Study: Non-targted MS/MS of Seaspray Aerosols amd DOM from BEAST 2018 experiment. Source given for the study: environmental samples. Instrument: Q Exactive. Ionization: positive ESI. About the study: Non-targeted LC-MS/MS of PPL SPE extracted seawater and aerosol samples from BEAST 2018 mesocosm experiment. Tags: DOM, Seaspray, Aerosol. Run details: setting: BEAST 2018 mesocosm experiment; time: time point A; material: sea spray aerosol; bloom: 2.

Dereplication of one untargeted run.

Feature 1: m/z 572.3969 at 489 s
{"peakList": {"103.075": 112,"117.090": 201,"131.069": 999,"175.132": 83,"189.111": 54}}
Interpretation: Ion C27H58NO11+, likely [M+NH4]+ of C27H54O11; structure open. Likely class: Organooxygen compounds. Confidence 0.99.
Chance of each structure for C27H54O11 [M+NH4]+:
CC(O)COC(C)COC(C)COC(C)COC(C)COC(C)COC(C)COC(C)COC(C)C(=O)O (in silico) (0.21)
CC(O)COC(C)COC(C)COC(C)C(=O)OC(C)COC(C)COC(C)COC(C)COC(C)CO (0.06)
CC(O)COC(C)COC(C)COC(C)COC(C)COC(C)COC(C)COC(C)COCCC(=O)O (0.04)
other (0.69)
Peak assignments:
103.075 = C5H11O2+
117.090 = C6H13O2+
131.069 = C6H11O3+
175.132 = C9H19O3+
189.111 = C9H17O4+

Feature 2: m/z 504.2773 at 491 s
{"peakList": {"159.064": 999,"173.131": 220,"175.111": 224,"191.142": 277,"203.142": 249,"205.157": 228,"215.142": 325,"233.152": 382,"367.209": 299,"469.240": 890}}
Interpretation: Ion C24H42NO10+, likely [M+NH4]+ of C24H38O10; structure open. Confidence 0.99.
Peak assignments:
159.064 = C7H11O4+
173.131 = C13H17+
175.111 = C12H15O+
191.142 = C13H19O+
203.142 = C14H19O+
205.157 = C14H21O+
215.142 = C15H19O+
233.152 = C15H21O2+
367.209 = C20H31O6+
469.240 = C24H37O9+ (loss of H2O + NH3)

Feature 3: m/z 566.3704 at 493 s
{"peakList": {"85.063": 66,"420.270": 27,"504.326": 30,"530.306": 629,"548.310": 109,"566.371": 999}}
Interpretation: No confident match or formula.

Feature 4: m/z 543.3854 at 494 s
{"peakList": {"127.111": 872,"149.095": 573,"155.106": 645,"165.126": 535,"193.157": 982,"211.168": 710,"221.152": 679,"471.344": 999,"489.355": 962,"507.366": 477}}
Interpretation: Ion C30H55O8+, likely [M+H]+ of C30H54O8; structure open. Confidence 0.93.
Peak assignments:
127.111 = C8H15O+
149.095 = C10H13O+
155.106 = C9H15O2+
165.126 = C11H17O+
193.157 = C13H21O+
211.168 = C13H23O2+
221.152 = C14H21O2+
471.344 = C30H47O4+ (loss of H8O4)
489.355 = C30H49O5+ (loss of 3 H2O)
507.366 = C30H51O6+ (loss of 2 H2O)

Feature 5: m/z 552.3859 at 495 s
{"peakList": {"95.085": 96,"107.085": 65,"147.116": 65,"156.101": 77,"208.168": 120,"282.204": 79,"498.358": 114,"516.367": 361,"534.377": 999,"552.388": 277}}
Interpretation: Ion formula C31H54NO7+; adduct and structure open. Confidence 1.00.
Peak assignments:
95.085 = C7H11+
107.085 = C8H11+
147.116 = C11H15+
156.101 = C8H14NO2+
208.168 = C13H22NO+
282.204 = C16H28NO3+
534.377 = C31H52NO6+ (loss of H2O)
552.388 = C31H54NO7+ precursor

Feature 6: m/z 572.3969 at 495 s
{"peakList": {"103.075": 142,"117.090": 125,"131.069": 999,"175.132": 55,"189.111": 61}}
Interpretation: Ion C27H58NO11+, likely [M+NH4]+ of C27H54O11; structure open. Likely class: Organooxygen compounds. Confidence 0.99.
Chance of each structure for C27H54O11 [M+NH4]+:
CC(O)COC(C)COC(C)COC(C)COC(C)COC(C)COC(C)COC(C)COC(C)C(=O)O (in silico) (0.21)
CC(O)COC(C)COC(C)COC(C)C(=O)OC(C)COC(C)COC(C)COC(C)COC(C)CO (0.06)
CC(O)COC(C)COC(C)COC(C)COC(C)COC(C)COC(C)COC(C)COCCC(=O)O (0.04)
other (0.69)
Peak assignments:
103.075 = C5H11O2+
117.090 = C6H13O2+
131.069 = C6H11O3+
175.132 = C9H19O3+
189.111 = C9H17O4+

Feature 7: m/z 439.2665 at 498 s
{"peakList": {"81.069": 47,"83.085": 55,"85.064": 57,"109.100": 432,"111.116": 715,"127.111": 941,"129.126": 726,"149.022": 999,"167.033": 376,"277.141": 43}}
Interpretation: Ion C24H39O7+, likely [M+H]+ of C24H38O7; structure open. Confidence 0.98.
Peak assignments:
81.069 = C6H9+
83.085 = C6H11+
85.064 = C5H9O+
109.100 = C8H13+
111.116 = C8H15+
127.111 = C8H15O+
129.126 = C8H17O+
149.022 = C8H5O3+
167.033 = C8H7O4+
277.141 = C16H21O4+

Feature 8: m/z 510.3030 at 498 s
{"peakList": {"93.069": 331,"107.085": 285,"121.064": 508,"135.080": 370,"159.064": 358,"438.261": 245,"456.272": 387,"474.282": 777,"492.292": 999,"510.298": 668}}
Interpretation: Not annotated.

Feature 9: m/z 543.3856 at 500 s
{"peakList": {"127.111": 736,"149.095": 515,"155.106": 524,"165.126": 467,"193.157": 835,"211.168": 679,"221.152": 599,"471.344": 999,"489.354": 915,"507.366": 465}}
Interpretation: Ion C30H55O8+, likely [M+H]+ of C30H54O8; structure open. Likely class: Prenol lipids. Confidence 0.93.
Peak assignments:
127.111 = C8H15O+
149.095 = C10H13O+
155.106 = C9H15O2+
165.126 = C11H17O+
193.157 = C13H21O+
211.168 = C13H23O2+
221.152 = C14H21O2+
471.344 = C30H47O4+ (loss of H8O4)
489.354 = C30H49O5+ (loss of 3 H2O)
507.366 = C30H51O6+ (loss of 2 H2O)

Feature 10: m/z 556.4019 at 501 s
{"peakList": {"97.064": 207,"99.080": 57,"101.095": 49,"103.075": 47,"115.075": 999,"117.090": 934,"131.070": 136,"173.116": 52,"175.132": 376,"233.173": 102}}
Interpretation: Ion C27H58NO10+, likely [M+NH4]+ of C27H54O10; structure open. Confidence 0.96.
Peak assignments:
97.064 = C6H9O+
99.080 = C6H11O+
101.095 = C6H13O+
103.075 = C5H11O2+
115.075 = C6H11O2+
117.090 = C6H13O2+
131.070 = C6H11O3+
173.116 = C9H17O3+
175.132 = C9H19O3+
233.173 = C12H25O4+

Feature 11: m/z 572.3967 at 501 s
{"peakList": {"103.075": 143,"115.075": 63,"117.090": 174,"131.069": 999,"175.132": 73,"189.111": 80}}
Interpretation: Ion C27H58NO11+, likely [M+NH4]+ of C27H54O11; structure open. Confidence 0.99.
Chance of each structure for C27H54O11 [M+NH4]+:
CC(O)COC(C)COC(C)COC(C)COC(C)COC(C)COC(C)COC(C)COC(C)C(=O)O (in silico) (0.21)
CC(O)COC(C)COC(C)COC(C)C(=O)OC(C)COC(C)COC(C)COC(C)COC(C)CO (0.06)
CC(O)COC(C)COC(C)COC(C)COC(C)COC(C)COC(C)COC(C)COCCC(=O)O (0.04)
other (0.69)
Peak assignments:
103.075 = C5H11O2+
115.075 = C6H11O2+
117.090 = C6H13O2+
131.069 = C6H11O3+
175.132 = C9H19O3+
189.111 = C9H17O4+

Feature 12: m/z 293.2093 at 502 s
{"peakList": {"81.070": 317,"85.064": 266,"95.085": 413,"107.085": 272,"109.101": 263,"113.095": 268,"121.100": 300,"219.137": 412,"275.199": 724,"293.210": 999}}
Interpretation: Ion formula C18H29O3+; adduct and structure open. Confidence 1.00.
Peak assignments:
81.070 = C6H9+
85.064 = C5H9O+
95.085 = C7H11+
107.085 = C8H11+
109.101 = C8H13+
113.095 = C7H13O+
121.100 = C9H13+
219.137 = C14H19O2+ (loss of C4H10O)
275.199 = C18H27O2+ (loss of H2O)
293.210 = C18H29O3+ precursor

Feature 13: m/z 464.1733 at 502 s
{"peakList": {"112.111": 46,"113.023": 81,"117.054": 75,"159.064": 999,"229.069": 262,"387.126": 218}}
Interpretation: Ion C19H30NO12+, likely [M+NH4]+ of C19H26O12; structure open. Confidence 0.98.
Peak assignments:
113.023 = C5H5O3+
117.054 = C5H9O3+
159.064 = C7H11O4+
229.069 = C10H13O6+
387.126 = C17H23O10+ (loss of C2H7NO2)

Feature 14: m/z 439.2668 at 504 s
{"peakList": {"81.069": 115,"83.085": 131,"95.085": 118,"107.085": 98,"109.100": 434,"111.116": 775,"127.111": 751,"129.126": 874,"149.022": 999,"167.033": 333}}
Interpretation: Ion C24H39O7+, likely [M+H]+ of C24H38O7; structure open. Confidence 0.98.
Peak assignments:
81.069 = C6H9+
83.085 = C6H11+
95.085 = C7H11+
107.085 = C8H11+
109.100 = C8H13+
111.116 = C8H15+
127.111 = C8H15O+
129.126 = C8H17O+
149.022 = C8H5O3+
167.033 = C8H7O4+

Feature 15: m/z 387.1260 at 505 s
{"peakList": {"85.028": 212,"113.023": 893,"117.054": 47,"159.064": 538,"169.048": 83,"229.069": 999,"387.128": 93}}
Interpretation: Best ion formula, uncertain: C17H23O10+. Confidence 0.72.
Peak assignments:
85.028 = C4H5O2+
113.023 = C5H5O3+
117.054 = C5H9O3+
159.064 = C7H11O4+
169.048 = C8H9O4+
229.069 = C10H13O6+
387.128 = C17H23O10+ precursor

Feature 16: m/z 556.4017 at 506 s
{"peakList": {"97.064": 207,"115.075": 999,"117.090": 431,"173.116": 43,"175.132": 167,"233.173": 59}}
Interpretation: Ion C27H58NO10+, likely [M+NH4]+ of C27H54O10; structure open. Confidence 0.97.
Peak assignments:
97.064 = C6H9O+
115.075 = C6H11O2+
117.090 = C6H13O2+
173.116 = C9H17O3+
175.132 = C9H19O3+
233.173 = C12H25O4+

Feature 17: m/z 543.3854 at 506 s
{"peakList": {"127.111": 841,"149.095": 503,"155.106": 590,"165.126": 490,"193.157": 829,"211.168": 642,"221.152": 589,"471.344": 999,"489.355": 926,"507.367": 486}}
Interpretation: Ion C30H55O8+, likely [M+H]+ of C30H54O8; structure open. Likely class: Prenol lipids. Confidence 0.93.
Peak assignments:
127.111 = C8H15O+
149.095 = C10H13O+
155.106 = C9H15O2+
165.126 = C11H17O+
193.157 = C13H21O+
211.168 = C13H23O2+
221.152 = C14H21O2+
471.344 = C30H47O4+ (loss of H8O4)
489.355 = C30H49O5+ (loss of 3 H2O)

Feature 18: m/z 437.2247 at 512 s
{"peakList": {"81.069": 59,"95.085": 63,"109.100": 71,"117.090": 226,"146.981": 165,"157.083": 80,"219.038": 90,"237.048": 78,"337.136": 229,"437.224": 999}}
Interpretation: Ion C18H39NaO8P+, likely [M+Na]+ of C18H39O8P; structure open. Likely class: Organic phosphoric acids and derivatives. Confidence 0.90.
Chance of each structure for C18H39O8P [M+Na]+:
bis(2-butoxyethyl) 2-(3-hydroxybutoxy)ethyl phosphate, CCCCOCCOP(=O)(OCCOCCCC)OCCOCCC(C)O (0.09)
bis(2-butoxyethyl) 2-(4-hydroxybutoxy)ethyl phosphate, CCCCOCCOP(=O)(OCCOCCCC)OCCOCCCCO (0.09)
other (0.82)
Peak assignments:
81.069 = C6H9+
95.085 = C7H11+
109.100 = C8H13+
117.090 = C6H13O2+
146.981 = C2H5NaO4P+
157.083 = C6H14NaO3+
219.038 = C6H13NaO5P+
237.048 = C6H15NaO6P+
337.136 = C12H27NaO7P+
437.224 = C18H39NaO8P+ precursor

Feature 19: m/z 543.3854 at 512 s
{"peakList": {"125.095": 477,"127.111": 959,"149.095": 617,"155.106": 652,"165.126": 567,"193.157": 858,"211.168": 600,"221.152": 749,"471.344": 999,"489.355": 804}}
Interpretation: Ion C30H55O8+, likely [M+H]+ of C30H54O8; structure open. Likely class: Prenol lipids. Confidence 0.93.
Peak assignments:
125.095 = C8H13O+
127.111 = C8H15O+
149.095 = C10H13O+
155.106 = C9H15O2+
165.126 = C11H17O+
193.157 = C13H21O+
211.168 = C13H23O2+
221.152 = C14H21O2+
471.344 = C30H47O4+ (loss of H8O4)
489.355 = C30H49O5+ (loss of 3 H2O)

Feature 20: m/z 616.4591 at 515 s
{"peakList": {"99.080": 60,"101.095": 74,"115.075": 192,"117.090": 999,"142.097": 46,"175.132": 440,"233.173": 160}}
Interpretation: PPG (10), CC(O)COC(C)COC(C)COC(C)COC(C)COC(C)COC(C)COC(C)COC(C)COC(C)CO or a close isomer (C30H62O11, [M+NH4]+). Likely class: Organooxygen compounds. Confidence 0.94.
Chance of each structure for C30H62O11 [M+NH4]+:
PPG (10), CC(O)COC(C)COC(C)COC(C)COC(C)COC(C)COC(C)COC(C)COC(C)COC(C)CO (0.47)
CC(O)COC(C)COC(C)COC(C)COC(C)COCC(C)OCC(C)OCC(C)OCC(C)OCC(C)O (0.10)
other (0.43)
Peak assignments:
99.080 = C6H11O+
101.095 = C6H13O+
115.075 = C6H11O2+
117.090 = C6H13O2+
175.132 = C9H19O3+
233.173 = C12H25O4+
